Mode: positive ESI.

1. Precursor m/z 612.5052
97.1008 : 7 (C7H13+)
111.1166 : 7 (C8H15+)
117.0910 : 6 (C6H13O2+)
125.1326 : 3
133.0860 : 100
177.1123 : 28
221.1381 : 4
300.8347 : 4
357.0674 : 2
371.2292 : 3
Result: C32H70NO9+; most likely C32H66O9 as [M+NH4]+. No structure assigned. Class: Organooxygen compounds. Retention time: 10.4 min.
Ranked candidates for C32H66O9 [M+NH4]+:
CCCCCCCCCCCCCCCCOCCOCCOCCOCCOCCOCCOCCOCCO: 50%
other: 50%

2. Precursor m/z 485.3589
102.0913 : 11 (C5H12NO+)
123.1170 : 1 (C9H15+)
128.1073 : 1 (C7H14NO+)
184.1698 : 12 (C11H22NO+)
302.1967 : 7 (C15H28NO5+)
385.2699 : 3 (C20H37N2O5+)
485.3591 : 100 (precursor)
Result: C26H49N2O6+; most likely C26H48N2O6 as [M+H]+. No structure assigned. Class: Piperidines. Retention time: 3.5 min.
Ranked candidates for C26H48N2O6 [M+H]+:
CC1(C)CC(OC(=O)CCC(=O)OC2CC(C)(C)N(CCO)C(C)(C)C2)CC(C)(C)N1CCO: 49%
CCON1C(C)(C)CC(OC(=O)CCC(=O)OC2CC(C)(C)N(OCC)C(C)(C)C2)CC1(C)C: 5%
other: 46%

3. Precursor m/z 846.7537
547.4895 : 35
549.4872 : 100 (C35H65O4+)
551.4843 : 6
573.4868 : 87 (C37H65O4+)
575.4668 : 54 (C36H63O5+)
577.5070 : 7
601.5145 : 44
811.7337 : 11
829.6928 : 60
Result: C53H100NO6+; most likely C53H96O6 as [M+NH4]+. No structure assigned. Retention time: 27.1 min.

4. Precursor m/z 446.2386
102.0913 : 67 (C5H12NO+)
123.1169 : 17 (C9H15+)
128.1071 : 4 (C7H14NO+)
145.0498 : 7 (C6H9O4+)
184.1698 : 5 (C11H22NO+)
202.1076 : 6 (C9H16NO4+)
246.1340 : 7 (C11H20NO5+)
306.1189 : 1
346.1501 : 3 (C15H24NO8+)
446.2388 : 100 (precursor)
Result: Best ion formula, uncertain: C21H36NO9+. Retention time: 2.4 min.

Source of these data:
Organism: Homo sapiens
Mass spectrometer: LTQ Velos ETD
Run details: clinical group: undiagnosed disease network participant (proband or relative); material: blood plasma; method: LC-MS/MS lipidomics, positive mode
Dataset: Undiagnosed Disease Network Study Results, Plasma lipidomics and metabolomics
